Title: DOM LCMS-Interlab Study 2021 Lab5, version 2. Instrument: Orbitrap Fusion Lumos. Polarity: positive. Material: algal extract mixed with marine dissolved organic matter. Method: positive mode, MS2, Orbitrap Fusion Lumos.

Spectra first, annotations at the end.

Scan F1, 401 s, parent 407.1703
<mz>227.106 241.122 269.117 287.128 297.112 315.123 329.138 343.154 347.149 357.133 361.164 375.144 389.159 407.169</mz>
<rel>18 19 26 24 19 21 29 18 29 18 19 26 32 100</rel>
<ann>"C15H15O2+" "C16H17O2+" "C17H17O3+" "C17H19O4+" "C18H17O4+" "C18H19O5+ (C3H8O3 lost)" "C19H21O5+ (C2H6O3 lost)" "C20H23O5+ (CH2O2 + H2O lost)" "C19H23O6+ (C2H4O2 lost)" "C20H21O6+ (CH6O2 lost)" "C20H25O6+ (CH2O2 lost)" "" "C21H25O7+ (H2O lost)" "precursor"</ann>
Scan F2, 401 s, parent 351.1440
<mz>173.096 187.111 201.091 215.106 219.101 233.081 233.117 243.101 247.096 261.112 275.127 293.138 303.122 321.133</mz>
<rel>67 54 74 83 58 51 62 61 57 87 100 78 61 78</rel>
<ann>"C12H13O+" "C13H15O+" "C13H13O2+" "C14H15O2+" "C13H15O3+" "C13H13O4+" "C14H17O3+" "C15H15O3+" "C14H15O4+" "C15H17O4+ (C3H6O3 lost)" "C16H19O4+ (C2H4O3 lost)" "C16H21O5+ (C2H2O2 lost)" "C17H19O5+ (CH4O2 lost)" "C17H21O6+ (CH2O lost)"</ann>
Scan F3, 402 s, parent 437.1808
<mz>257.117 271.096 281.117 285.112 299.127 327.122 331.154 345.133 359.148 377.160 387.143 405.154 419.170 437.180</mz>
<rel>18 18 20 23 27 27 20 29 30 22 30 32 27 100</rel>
<ann>"C16H17O3+" "C16H15O4+" "" "C17H17O4+" "C18H19O4+" "C19H19O5+" "C19H23O5+" "C19H21O6+ (C3H8O3 lost)" "C20H23O6+ (C2H6O3 lost)" "" "C21H23O7+ (CH6O2 lost)" "C21H25O8+ (CH4O lost)" "C22H27O8+ (H2O lost)" "precursor"</ann>
Scan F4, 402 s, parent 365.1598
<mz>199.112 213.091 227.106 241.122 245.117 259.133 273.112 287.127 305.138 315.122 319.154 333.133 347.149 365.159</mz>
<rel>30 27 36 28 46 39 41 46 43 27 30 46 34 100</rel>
<ann>"C14H15O+" "C14H13O2+" "C15H15O2+" "C16H17O2+" "C15H17O3+" "C16H19O3+" "C16H17O4+ (C3H8O3 lost)" "C17H19O4+ (C2H6O3 lost)" "C17H21O5+ (C2H4O2 lost)" "C18H19O5+ (CH6O2 lost)" "C18H23O5+ (CH2O2 lost)" "C18H21O6+ (CH4O lost)" "C19H23O6+ (H2O lost)" "precursor"</ann>
Scan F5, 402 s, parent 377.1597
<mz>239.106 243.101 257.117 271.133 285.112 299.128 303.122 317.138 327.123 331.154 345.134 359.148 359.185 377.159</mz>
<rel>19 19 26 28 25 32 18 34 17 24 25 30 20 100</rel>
<ann>"C16H15O2+" "C15H15O3+" "C16H17O3+" "C17H19O3+" "C17H17O4+ (C3H8O3 lost)" "C18H19O4+ (C2H6O3 lost)" "C17H19O5+ (C3H6O2 lost)" "C18H21O5+ (C2H4O2 lost)" "C19H19O5+ (CH6O2 lost)" "C19H23O5+ (CH2O2 lost)" "" "C20H23O6+ (H2O lost)" "" "precursor"</ann>
Scan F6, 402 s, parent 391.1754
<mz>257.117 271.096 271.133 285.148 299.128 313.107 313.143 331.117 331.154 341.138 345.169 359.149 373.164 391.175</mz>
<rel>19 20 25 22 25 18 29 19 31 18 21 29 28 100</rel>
<ann>"C16H17O3+" "C16H15O4+" "C17H19O3+" "C18H21O3+" "C18H19O4+ (C3H8O3 lost)" "C18H17O5+ (C3H10O2 lost)" "C19H21O4+ (C2H6O3 lost)" "C18H19O6+ (C3H8O lost)" "C19H23O5+ (C2H4O2 lost)" "C20H21O5+ (CH6O2 lost)" "C20H25O5+ (CH2O2 lost)" "C20H23O6+ (CH4O lost)" "C21H25O6+ (H2O lost)" "precursor"</ann>
Scan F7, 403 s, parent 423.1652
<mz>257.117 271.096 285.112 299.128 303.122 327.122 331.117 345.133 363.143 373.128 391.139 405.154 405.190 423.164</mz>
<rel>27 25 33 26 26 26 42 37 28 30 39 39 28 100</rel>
<ann>"C16H17O3+" "C16H15O4+" "C17H17O4+" "C18H19O4+" "C17H19O5+" "C19H19O5+ (C2H8O4 lost)" "C18H19O6+ (C3H8O3 lost)" "C19H21O6+ (C2H6O3 lost)" "C19H23O7+ (C2H4O2 lost)" "C20H21O7+ (CH6O2 lost)" "C20H23O8+ (CH4O lost)" "C21H25O8+ (H2O lost)" "" "precursor"</ann>
Scan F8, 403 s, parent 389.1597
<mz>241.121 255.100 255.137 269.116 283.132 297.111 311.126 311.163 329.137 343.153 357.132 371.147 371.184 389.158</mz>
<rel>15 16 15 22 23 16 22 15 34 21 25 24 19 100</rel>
<ann>"C16H17O2+" "C16H15O3+" "C17H19O2+" "C17H17O3+" "C18H19O3+" "C18H17O4+ (C3H8O3 lost)" "C19H19O4+ (C2H6O3 lost)" "C20H23O3+ (CH2O4 lost)" "C19H21O5+ (C2H4O2 lost)" "C20H23O5+ (CH2O2 lost)" "C20H21O6+ (CH4O lost)" "C21H23O6+ (H2O lost)" "" "precursor"</ann>
Scan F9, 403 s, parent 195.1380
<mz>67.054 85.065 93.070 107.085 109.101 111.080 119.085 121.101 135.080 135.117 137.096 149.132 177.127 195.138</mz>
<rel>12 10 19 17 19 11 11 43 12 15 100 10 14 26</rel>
<ann>"C5H7+" "C5H9O+" "C7H9+" "C8H11+ (C4H8O2 lost)" "C8H13+ (C4H6O2 lost)" "C7H11O+ (C5H8O lost)" "C9H11+ (C3H8O2 lost)" "C9H13+ (C3H6O2 lost)" "C9H11O+ (C3H8O lost)" "C10H15+ (C2H4O2 lost)" "C9H13O+ (C3H6O lost)" "C11H17+ (CH2O2 lost)" "C12H17O+ (H2O lost)" "precursor"</ann>
Scan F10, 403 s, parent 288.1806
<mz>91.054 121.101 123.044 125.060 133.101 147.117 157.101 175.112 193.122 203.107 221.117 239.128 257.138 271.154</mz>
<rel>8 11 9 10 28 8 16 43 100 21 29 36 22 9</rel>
<ann>"C7H7+" "C9H13+" "C7H7O2+" "C7H9O2+" "C10H13+" "C11H15+" "C12H13+" "C12H15O+" "C12H17O2+ (C2H9NO3 lost)" "C13H15O2+ (CH11NO3 lost)" "C13H17O3+ (CH9NO2 lost)" "C13H19O4+ (CH7NO lost)" "C13H21O5+ (CH5N lost)" "C14H23O5+ (NH3 lost)"</ann>
Scan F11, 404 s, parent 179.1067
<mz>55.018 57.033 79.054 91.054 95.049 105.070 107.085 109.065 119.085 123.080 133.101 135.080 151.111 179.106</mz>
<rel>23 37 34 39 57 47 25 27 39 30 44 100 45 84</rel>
<ann>"C3H3O+" "C3H5O+" "C6H7+" "C7H7+ (C4H8O2 lost)" "C6H7O+ (C5H8O lost)" "C8H9+ (C3H6O2 lost)" "C8H11+ (C3H4O2 lost)" "C7H9O+ (C4H6O lost)" "C9H11+ (C2H4O2 lost)" "C8H11O+ (C3H4O lost)" "C10H13+ (CH2O2 lost)" "C9H11O+ (C2H4O lost)" "C10H15O+ (CO lost)" "precursor"</ann>
Scan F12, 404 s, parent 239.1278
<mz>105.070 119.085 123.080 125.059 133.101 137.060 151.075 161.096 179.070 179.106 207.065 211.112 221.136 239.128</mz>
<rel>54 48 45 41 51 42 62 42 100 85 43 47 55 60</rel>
<ann>"C8H9+" "C9H11+" "C8H11O+" "C7H9O2+" "C10H13+" "C8H9O2+" "C9H11O2+ (C4H8O2 lost)" "C11H13O+ (C2H6O3 lost)" "C10H11O3+ (C3H8O lost)" "C11H15O2+ (C2H4O2 lost)" "" "" "" "precursor"</ann>

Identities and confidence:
F1 (407.1703): Ion formula probably C21H27O8+.
F2 (351.1440): Likely formula C18H22O7 ([M+H]+, ion C18H23O7+).
F3 (437.1808): Likely formula C22H28O9 ([M+H]+, ion C22H29O9+).
F4 (365.1598): Ion formula C19H25O7+; adduct and structure open.
F5 (377.1597): Ion formula C20H25O7+; adduct and structure open.
F6 (391.1754): Ion formula C21H27O7+; adduct and structure open.
F7 (423.1652): Likely formula C21H26O9 ([M+H]+, ion C21H27O9+).
F8 (389.1597): Ion formula C21H25O7+; adduct and structure open.
F9 (195.1380): Ion formula C12H19O2+; adduct and structure open.
F10 (288.1806): Ion formula C14H26NO5+; adduct and structure open.
F11 (179.1067): Ion formula C11H15O2+; adduct and structure open.
F12 (239.1278): Ion formula C13H19O4+; adduct and structure open.
